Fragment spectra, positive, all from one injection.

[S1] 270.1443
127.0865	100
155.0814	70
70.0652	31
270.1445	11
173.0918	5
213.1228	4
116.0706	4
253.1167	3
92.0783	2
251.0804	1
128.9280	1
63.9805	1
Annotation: Composition C12H20N3O4+; not identified further. Class: Polypeptides. Observed at 434 s.
Assigned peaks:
- 70.0652 C4H8N+
- 116.0706 C5H10NO2+
- 127.0865 C6H11N2O+
- 155.0814 C7H11N2O2+
- 173.0918 C7H13N2O3+ loss of C5H7NO
- 213.1228 C10H17N2O3+ loss of C2H3NO
- 270.1445 C12H20N3O4+ precursor

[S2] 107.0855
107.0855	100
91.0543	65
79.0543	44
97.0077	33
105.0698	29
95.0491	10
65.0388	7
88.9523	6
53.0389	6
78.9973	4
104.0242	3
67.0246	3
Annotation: Composition C8H11+; not identified further. Observed at 402 s.
Assigned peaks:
- 53.0389 C4H5+ loss of C4H6
- 65.0388 C5H5+ loss of C3H6
- 79.0543 C6H7+ loss of C2H4
- 91.0543 C7H7+ loss of CH4
- 107.0855 C8H11+ precursor
Structure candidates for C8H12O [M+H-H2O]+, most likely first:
- 2,5-dimethylcyclohexa-2,4-dien-1-ol, CC1=CC=C(C)C(O)C1, p=7%
- 1,5-dimethylcyclohexa-2,4-dien-1-ol, CC1=CC=CC(C)(O)C1, p=6%
- 1,4-dimethylcyclohexa-2,4-dien-1-ol, CC1=CCC(C)(O)C=C1, p=5%
- something else, p=82%

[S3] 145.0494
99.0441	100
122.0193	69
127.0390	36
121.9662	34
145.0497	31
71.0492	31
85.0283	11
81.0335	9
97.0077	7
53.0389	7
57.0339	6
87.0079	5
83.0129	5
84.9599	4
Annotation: Composition C6H9O4+; not identified further. Observed at 451 s.
Assigned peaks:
- 53.0389 C4H5+ loss of C2H4O4
- 57.0339 C3H5O+ loss of C3H4O3
- 71.0492 C4H7O+ loss of C2H2O3
- 81.0335 C5H5O+ loss of CH2O2 + H2O
- 83.0129 C4H3O2+ loss of C2H6O2
- 85.0283 C4H5O2+ loss of C2H4O2
- 87.0079 C3H3O3+ loss of C3H6O
- 99.0441 C5H7O2+ loss of CH2O2
- 127.0390 C6H7O3+ loss of H2O
- 145.0497 C6H9O4+ precursor

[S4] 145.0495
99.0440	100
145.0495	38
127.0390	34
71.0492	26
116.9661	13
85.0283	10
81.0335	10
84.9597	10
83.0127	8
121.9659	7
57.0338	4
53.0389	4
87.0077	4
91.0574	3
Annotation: Composition C6H9O4+; not identified further. Observed at 402 s.
Assigned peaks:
- 53.0389 C4H5+ loss of C2H4O4
- 57.0338 C3H5O+ loss of C3H4O3
- 71.0492 C4H7O+ loss of C2H2O3
- 81.0335 C5H5O+ loss of CH2O2 + H2O
- 83.0127 C4H3O2+ loss of C2H6O2
- 85.0283 C4H5O2+ loss of C2H4O2
- 87.0077 C3H3O3+ loss of C3H6O
- 99.0440 C5H7O2+ loss of CH2O2
- 127.0390 C6H7O3+ loss of H2O
- 145.0495 C6H9O4+ precursor

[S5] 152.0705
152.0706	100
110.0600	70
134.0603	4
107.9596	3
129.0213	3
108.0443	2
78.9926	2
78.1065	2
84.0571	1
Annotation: Composition C8H10NO2+; not identified further. Observed at 510 s.
Assigned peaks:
- 110.0600 C6H8NO+ loss of C2H2O
- 134.0603 C8H8NO+ loss of H2O
- 152.0706 C8H10NO2+ precursor

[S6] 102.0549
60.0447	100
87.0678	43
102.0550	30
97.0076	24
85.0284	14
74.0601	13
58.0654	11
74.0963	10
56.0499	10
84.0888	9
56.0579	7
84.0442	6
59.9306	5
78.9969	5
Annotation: Composition C4H8NO2+; not identified further. Observed at 399 s.
Assigned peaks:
- 56.0499 C3H6N+ loss of CH2O2
- 58.0654 C3H8N+ loss of CO2
- 60.0447 C2H6NO+ loss of C2H2O
- 74.0601 C3H8NO+ loss of CO
- 84.0442 C4H6NO+ loss of H2O
- 85.0284 C4H5O2+ loss of NH3
- 102.0550 C4H8NO2+ precursor

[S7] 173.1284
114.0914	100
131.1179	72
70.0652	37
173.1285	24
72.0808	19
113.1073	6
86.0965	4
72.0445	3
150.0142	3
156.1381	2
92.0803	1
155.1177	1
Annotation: Putatively N-(4-acetamidobutyl)acetamide (C8H16N2O2, [M+H]+): C(CCNC(C)=O)CNC(C)=O. (Organic acids and derivatives > Carboxylic acids and derivatives). Observed at 437 s.
Assigned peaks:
- 70.0652 C4H8N+
- 72.0445 C3H6NO+
- 72.0808 C4H10N+
- 86.0965 C5H12N+ loss of C3H5NO2
- 113.1073 C6H13N2+ loss of C2H4O2
- 114.0914 C6H12NO+ loss of C2H5NO
- 131.1179 C6H15N2O+ loss of C2H2O
- 155.1177 C8H15N2O+ loss of H2O
- 173.1285 C8H17N2O2+ precursor

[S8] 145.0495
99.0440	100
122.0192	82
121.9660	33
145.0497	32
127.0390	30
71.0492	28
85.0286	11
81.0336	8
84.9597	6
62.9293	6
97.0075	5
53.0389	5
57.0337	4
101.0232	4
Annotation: Composition C6H9O4+; not identified further. Observed at 473 s.
Assigned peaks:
- 53.0389 C4H5+ loss of C2H4O4
- 57.0337 C3H5O+ loss of C3H4O3
- 71.0492 C4H7O+ loss of C2H2O3
- 81.0336 C5H5O+ loss of CH2O2 + H2O
- 85.0286 C4H5O2+ loss of C2H4O2
- 99.0440 C5H7O2+ loss of CH2O2
- 101.0232 C4H5O3+ loss of C2H4O
- 127.0390 C6H7O3+ loss of H2O
- 145.0497 C6H9O4+ precursor

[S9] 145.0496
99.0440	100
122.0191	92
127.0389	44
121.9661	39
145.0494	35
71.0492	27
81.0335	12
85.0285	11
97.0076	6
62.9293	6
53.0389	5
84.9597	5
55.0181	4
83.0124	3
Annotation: Composition C6H9O4+; not identified further. Observed at 487 s.
Assigned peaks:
- 53.0389 C4H5+ loss of C2H4O4
- 71.0492 C4H7O+ loss of C2H2O3
- 81.0335 C5H5O+ loss of CH2O2 + H2O
- 85.0285 C4H5O2+ loss of C2H4O2
- 99.0440 C5H7O2+ loss of CH2O2
- 127.0389 C6H7O3+ loss of H2O
- 145.0494 C6H9O4+ precursor

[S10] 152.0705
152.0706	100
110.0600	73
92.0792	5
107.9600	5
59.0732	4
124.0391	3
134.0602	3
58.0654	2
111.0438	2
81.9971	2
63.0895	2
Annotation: Composition C8H10NO2+; not identified further. Observed at 404 s.
Assigned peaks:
- 110.0600 C6H8NO+ loss of C2H2O
- 124.0391 C6H6NO2+ loss of C2H4
- 134.0602 C8H8NO+ loss of H2O
- 152.0706 C8H10NO2+ precursor

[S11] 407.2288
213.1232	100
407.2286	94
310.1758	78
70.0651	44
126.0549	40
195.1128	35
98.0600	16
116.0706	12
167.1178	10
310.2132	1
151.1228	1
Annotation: Likely formula C20H30N4O5 ([M+H]+, ion C20H31N4O5+). Observed at 441 s.
Assigned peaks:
- 70.0651 C4H8N+
- 98.0600 C5H8NO+
- 116.0706 C5H10NO2+
- 126.0549 C6H8NO2+
- 167.1178 C9H15N2O+
- 195.1128 C10H15N2O2+
- 213.1232 C10H17N2O3+
- 310.1758 C15H24N3O4+ loss of C5H7NO
- 407.2286 C20H31N4O5+ precursor
Structure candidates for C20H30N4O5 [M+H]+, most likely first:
- O=C(O)C1CCCN1C(=O)C1CCCN1C(=O)C1CCCN1C(=O)C1CCCN1 (in silico), p=22%
- O=C(OC(=O)C1CCCN1C(=O)C1CCCN1)C1CCCN1C(=O)C1CCCN1, p=4%
- something else, p=74%

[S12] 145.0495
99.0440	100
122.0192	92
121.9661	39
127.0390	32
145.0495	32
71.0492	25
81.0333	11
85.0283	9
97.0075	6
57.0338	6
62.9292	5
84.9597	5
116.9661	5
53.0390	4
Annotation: Composition C6H9O4+; not identified further. Observed at 480 s.
Assigned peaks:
- 53.0390 C4H5+ loss of C2H4O4
- 57.0338 C3H5O+ loss of C3H4O3
- 71.0492 C4H7O+ loss of C2H2O3
- 81.0333 C5H5O+ loss of CH2O2 + H2O
- 85.0283 C4H5O2+ loss of C2H4O2
- 99.0440 C5H7O2+ loss of CH2O2
- 127.0390 C6H7O3+ loss of H2O
- 145.0495 C6H9O4+ precursor

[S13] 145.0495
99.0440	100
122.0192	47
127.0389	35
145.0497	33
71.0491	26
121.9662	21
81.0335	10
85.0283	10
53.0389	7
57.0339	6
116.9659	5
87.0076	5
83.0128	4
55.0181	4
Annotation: Composition C6H9O4+; not identified further. Observed at 432 s.
Assigned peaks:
- 53.0389 C4H5+ loss of C2H4O4
- 57.0339 C3H5O+ loss of C3H4O3
- 71.0491 C4H7O+ loss of C2H2O3
- 81.0335 C5H5O+ loss of CH2O2 + H2O
- 83.0128 C4H3O2+ loss of C2H6O2
- 85.0283 C4H5O2+ loss of C2H4O2
- 87.0076 C3H3O3+ loss of C3H6O
- 99.0440 C5H7O2+ loss of CH2O2
- 127.0389 C6H7O3+ loss of H2O
- 145.0497 C6H9O4+ precursor

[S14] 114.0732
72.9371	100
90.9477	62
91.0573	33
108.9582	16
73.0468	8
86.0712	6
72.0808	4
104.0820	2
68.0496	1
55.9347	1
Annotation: Not annotated. Observed at 488 s.

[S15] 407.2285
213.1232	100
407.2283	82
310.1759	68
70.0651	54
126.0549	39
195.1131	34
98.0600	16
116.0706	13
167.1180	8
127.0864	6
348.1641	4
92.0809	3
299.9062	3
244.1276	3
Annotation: Likely formula C20H30N4O5 ([M+H]+, ion C20H31N4O5+). Observed at 463 s.
Assigned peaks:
- 70.0651 C4H8N+
- 98.0600 C5H8NO+
- 116.0706 C5H10NO2+
- 126.0549 C6H8NO2+
- 127.0864 C6H11N2O+
- 167.1180 C9H15N2O+
- 195.1131 C10H15N2O2+
- 213.1232 C10H17N2O3+
- 310.1759 C15H24N3O4+ loss of C5H7NO
- 407.2283 C20H31N4O5+ precursor
Structure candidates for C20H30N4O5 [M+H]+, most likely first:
- O=C(O)C1CCCN1C(=O)C1CCCN1C(=O)C1CCCN1C(=O)C1CCCN1 (in silico), p=22%
- O=C(OC(=O)C1CCCN1C(=O)C1CCCN1)C1CCCN1C(=O)C1CCCN1, p=4%
- something else, p=74%

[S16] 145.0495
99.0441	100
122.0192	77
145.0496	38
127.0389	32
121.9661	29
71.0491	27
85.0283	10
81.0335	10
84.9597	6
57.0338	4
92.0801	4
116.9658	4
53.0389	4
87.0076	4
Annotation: Composition C6H9O4+; not identified further. Observed at 458 s.
Assigned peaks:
- 57.0338 C3H5O+ loss of C3H4O3
- 71.0491 C4H7O+ loss of C2H2O3
- 81.0335 C5H5O+ loss of CH2O2 + H2O
- 85.0283 C4H5O2+ loss of C2H4O2
- 99.0441 C5H7O2+ loss of CH2O2
- 127.0389 C6H7O3+ loss of H2O
- 145.0496 C6H9O4+ precursor

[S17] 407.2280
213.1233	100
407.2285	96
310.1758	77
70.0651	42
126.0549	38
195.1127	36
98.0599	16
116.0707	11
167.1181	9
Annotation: Likely formula C20H30N4O5 ([M+H]+, ion C20H31N4O5+). Observed at 471 s.
Assigned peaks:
- 70.0651 C4H8N+
- 98.0599 C5H8NO+
- 116.0707 C5H10NO2+
- 126.0549 C6H8NO2+
- 167.1181 C9H15N2O+
- 195.1127 C10H15N2O2+
- 213.1233 C10H17N2O3+
- 310.1758 C15H24N3O4+ loss of C5H7NO
- 407.2285 C20H31N4O5+ precursor
Structure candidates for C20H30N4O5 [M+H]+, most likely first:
- O=C(O)C1CCCN1C(=O)C1CCCN1C(=O)C1CCCN1C(=O)C1CCCN1 (in silico), p=22%
- O=C(OC(=O)C1CCCN1C(=O)C1CCCN1)C1CCCN1C(=O)C1CCCN1, p=4%
- something else, p=74%

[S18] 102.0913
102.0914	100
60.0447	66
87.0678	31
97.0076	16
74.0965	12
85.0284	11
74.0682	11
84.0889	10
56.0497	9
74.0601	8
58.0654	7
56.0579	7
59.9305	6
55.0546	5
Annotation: Composition C5H12NO+; not identified further. Observed at 401 s.
Assigned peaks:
- 55.0546 C4H7+ loss of CH5NO
- 56.0497 C3H6N+ loss of C2H6O
- 58.0654 C3H8N+ loss of C2H4O
- 60.0447 C2H6NO+ loss of C3H6
- 74.0601 C3H8NO+ loss of C2H4
- 74.0965 C4H12N+ loss of CO
- 102.0914 C5H12NO+ precursor

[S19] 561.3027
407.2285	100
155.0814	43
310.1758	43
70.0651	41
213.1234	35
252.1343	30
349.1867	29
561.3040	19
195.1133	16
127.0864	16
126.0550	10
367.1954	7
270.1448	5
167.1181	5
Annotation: Likely formula C27H40N6O7 ([M+H]+, ion C27H41N6O7+). Class: Polypeptides. Observed at 481 s.
Assigned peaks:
- 70.0651 C4H8N+
- 126.0550 C6H8NO2+
- 127.0864 C6H11N2O+
- 155.0814 C7H11N2O2+
- 167.1181 C9H15N2O+
- 195.1133 C10H15N2O2+
- 213.1234 C10H17N2O3+
- 252.1343 C12H18N3O3+
- 270.1448 C12H20N3O4+
- 310.1758 C15H24N3O4+
- 349.1867 C17H25N4O4+
- 407.2285 C20H31N4O5+
- 561.3040 C27H41N6O7+ precursor
Structure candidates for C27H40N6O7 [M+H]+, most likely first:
- NCC(=O)N1CCCC1C(=O)N1CCCC1C(=O)N1CCCC1C(=O)N1CCCC1C(=O)N1CCCC1C(=O)O, p=47%
- O=C(NCC(=O)N1CCCC1C(=O)N1CCCC1C(=O)N1CCCC1C(=O)N1CCCC1C(=O)O)C1CCCN1 (in silico), p=3%
- something else, p=50%

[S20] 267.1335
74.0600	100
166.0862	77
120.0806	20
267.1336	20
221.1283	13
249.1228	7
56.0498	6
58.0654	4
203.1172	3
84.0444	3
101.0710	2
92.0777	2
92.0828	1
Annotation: Neutral formula C13H18N2O4 ([M+H]+); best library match H-Thr-Phe-OH, SMILES CC(O)C(N)C(=O)NC(Cc1ccccc1)C(=O)O. Observed at 500 s.
Assigned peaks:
- 56.0498 C3H6N+
- 58.0654 C3H8N+
- 74.0600 C3H8NO+
- 84.0444 C4H6NO+
- 101.0710 C4H9N2O+
- 120.0806 C8H10N+ phenylalanine immonium
- 166.0862 C9H12NO2+
- 203.1172 C12H15N2O+ loss of CH2O2 + H2O
- 221.1283 C12H17N2O2+ loss of CH2O2
- 249.1228 C13H17N2O3+ loss of H2O
- 267.1336 C13H19N2O4+ precursor

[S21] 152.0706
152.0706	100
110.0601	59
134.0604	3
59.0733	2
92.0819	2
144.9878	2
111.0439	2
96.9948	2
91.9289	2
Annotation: Composition C8H10NO2+; not identified further. Observed at 434 s.
Assigned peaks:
- 110.0601 C6H8NO+ loss of C2H2O
- 134.0604 C8H8NO+ loss of H2O
- 152.0706 C8H10NO2+ precursor

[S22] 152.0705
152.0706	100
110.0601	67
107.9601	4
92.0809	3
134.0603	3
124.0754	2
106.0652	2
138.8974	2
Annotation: Composition C8H10NO2+; not identified further. Observed at 452 s.
Assigned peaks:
- 110.0601 C6H8NO+ loss of C2H2O
- 134.0603 C8H8NO+ loss of H2O
- 152.0706 C8H10NO2+ precursor

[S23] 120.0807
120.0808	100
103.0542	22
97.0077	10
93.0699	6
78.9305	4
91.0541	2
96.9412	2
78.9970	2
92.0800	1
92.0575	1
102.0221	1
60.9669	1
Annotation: Composition C8H10N+; not identified further. May be an in-source fragment. Observed at 490 s.
Assigned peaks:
- 91.0541 C7H7+ loss of CH3N
- 93.0699 C7H9+ loss of HCN
- 103.0542 C8H7+ loss of NH3
- 120.0808 C8H10N+ precursor

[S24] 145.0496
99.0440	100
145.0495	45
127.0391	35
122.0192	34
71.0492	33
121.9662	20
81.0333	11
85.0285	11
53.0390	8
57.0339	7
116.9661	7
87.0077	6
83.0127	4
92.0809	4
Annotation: Composition C6H9O4+; not identified further. Observed at 424 s.
Assigned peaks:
- 53.0390 C4H5+ loss of C2H4O4
- 57.0339 C3H5O+ loss of C3H4O3
- 71.0492 C4H7O+ loss of C2H2O3
- 81.0333 C5H5O+ loss of CH2O2 + H2O
- 83.0127 C4H3O2+ loss of C2H6O2
- 85.0285 C4H5O2+ loss of C2H4O2
- 87.0077 C3H3O3+ loss of C3H6O
- 99.0440 C5H7O2+ loss of CH2O2
- 127.0391 C6H7O3+ loss of H2O
- 145.0495 C6H9O4+ precursor

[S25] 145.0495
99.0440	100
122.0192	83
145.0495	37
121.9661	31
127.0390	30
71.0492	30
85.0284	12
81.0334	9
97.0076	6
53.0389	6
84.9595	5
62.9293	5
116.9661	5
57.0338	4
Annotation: Composition C6H9O4+; not identified further. Observed at 465 s.
Assigned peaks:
- 53.0389 C4H5+ loss of C2H4O4
- 57.0338 C3H5O+ loss of C3H4O3
- 71.0492 C4H7O+ loss of C2H2O3
- 81.0334 C5H5O+ loss of CH2O2 + H2O
- 85.0284 C4H5O2+ loss of C2H4O2
- 99.0440 C5H7O2+ loss of CH2O2
- 127.0390 C6H7O3+ loss of H2O
- 145.0495 C6H9O4+ precursor

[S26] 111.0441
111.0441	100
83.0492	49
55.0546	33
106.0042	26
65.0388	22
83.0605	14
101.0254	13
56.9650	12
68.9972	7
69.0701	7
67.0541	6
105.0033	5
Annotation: Composition C6H7O2+; not identified further. Observed at 399 s.
Assigned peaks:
- 55.0546 C4H7+ loss of C2O2
- 65.0388 C5H5+ loss of CH2O2
- 67.0541 C5H7+ loss of CO2
- 68.9972 C3HO2+ loss of C3H6
- 83.0492 C5H7O+ loss of CO
- 111.0441 C6H7O2+ precursor
Structure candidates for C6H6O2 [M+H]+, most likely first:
- Resorcinol, Oc1cccc(O)c1, p=33%
- Hydroquinone, Oc1ccc(O)cc1, p=5%
- something else, p=62%

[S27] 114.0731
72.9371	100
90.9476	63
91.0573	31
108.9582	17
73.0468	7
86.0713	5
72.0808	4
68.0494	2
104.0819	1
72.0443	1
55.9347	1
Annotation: Not annotated. Observed at 481 s.

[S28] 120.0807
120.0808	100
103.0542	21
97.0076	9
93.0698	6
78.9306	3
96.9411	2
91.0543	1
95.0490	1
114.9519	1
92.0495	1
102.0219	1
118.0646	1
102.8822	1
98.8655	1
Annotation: Composition C8H10N+; not identified further. May be an in-source fragment. Observed at 497 s.
Assigned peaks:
- 91.0543 C7H7+ loss of CH3N
- 93.0698 C7H9+ loss of HCN
- 103.0542 C8H7+ loss of NH3
- 120.0808 C8H10N+ precursor

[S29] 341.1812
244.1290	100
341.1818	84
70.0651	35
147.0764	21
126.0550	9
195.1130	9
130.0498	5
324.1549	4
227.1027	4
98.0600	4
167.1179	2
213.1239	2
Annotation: Composition C15H25N4O5+; not identified further. Class: Polypeptides. Observed at 449 s.
Assigned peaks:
- 70.0651 C4H8N+
- 126.0550 C6H8NO2+
- 130.0498 C5H8NO3+
- 147.0764 C5H11N2O3+
- 195.1130 C10H15N2O2+
- 244.1290 C10H18N3O4+ loss of C5H7NO
- 324.1549 C15H22N3O5+ loss of NH3
- 341.1818 C15H25N4O5+ precursor

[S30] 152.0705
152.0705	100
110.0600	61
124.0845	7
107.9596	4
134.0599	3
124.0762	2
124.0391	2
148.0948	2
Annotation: Composition C8H10NO2+; not identified further. Observed at 497 s.
Assigned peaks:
- 110.0600 C6H8NO+ loss of C2H2O
- 124.0762 C7H10NO+ loss of CO
- 134.0599 C8H8NO+ loss of H2O
- 152.0705 C8H10NO2+ precursor

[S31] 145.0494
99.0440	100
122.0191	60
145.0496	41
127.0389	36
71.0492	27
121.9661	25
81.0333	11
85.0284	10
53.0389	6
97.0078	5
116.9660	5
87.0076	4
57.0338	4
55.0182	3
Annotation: Composition C6H9O4+; not identified further. Observed at 444 s.
Assigned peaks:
- 53.0389 C4H5+ loss of C2H4O4
- 71.0492 C4H7O+ loss of C2H2O3
- 81.0333 C5H5O+ loss of CH2O2 + H2O
- 85.0284 C4H5O2+ loss of C2H4O2
- 99.0440 C5H7O2+ loss of CH2O2
- 127.0389 C6H7O3+ loss of H2O
- 145.0496 C6H9O4+ precursor

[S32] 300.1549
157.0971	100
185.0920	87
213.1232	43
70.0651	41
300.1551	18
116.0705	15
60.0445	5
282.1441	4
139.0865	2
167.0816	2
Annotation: Composition C13H22N3O5+; not identified further. Class: Polypeptides. Observed at 413 s.
Assigned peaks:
- 60.0445 C2H6NO+
- 70.0651 C4H8N+
- 116.0705 C5H10NO2+
- 157.0971 C7H13N2O2+
- 185.0920 C8H13N2O3+
- 213.1232 C10H17N2O3+ loss of C3H5NO2
- 300.1551 C13H22N3O5+ precursor

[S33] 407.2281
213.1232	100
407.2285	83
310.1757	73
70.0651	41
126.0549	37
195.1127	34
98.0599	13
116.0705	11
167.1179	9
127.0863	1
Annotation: Likely formula C20H30N4O5 ([M+H]+, ion C20H31N4O5+). Observed at 448 s.
Assigned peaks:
- 70.0651 C4H8N+
- 98.0599 C5H8NO+
- 116.0705 C5H10NO2+
- 126.0549 C6H8NO2+
- 167.1179 C9H15N2O+
- 195.1127 C10H15N2O2+
- 213.1232 C10H17N2O3+
- 310.1757 C15H24N3O4+ loss of C5H7NO
- 407.2285 C20H31N4O5+ precursor
Structure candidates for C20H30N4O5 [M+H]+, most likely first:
- O=C(O)C1CCCN1C(=O)C1CCCN1C(=O)C1CCCN1C(=O)C1CCCN1 (in silico), p=22%
- O=C(OC(=O)C1CCCN1C(=O)C1CCCN1)C1CCCN1C(=O)C1CCCN1, p=4%
- something else, p=74%

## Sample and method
Species: Homo sapiens
This injection: method: LC-MS/MS positive, data-dependent MS2 setting IE1; material: saliva
Data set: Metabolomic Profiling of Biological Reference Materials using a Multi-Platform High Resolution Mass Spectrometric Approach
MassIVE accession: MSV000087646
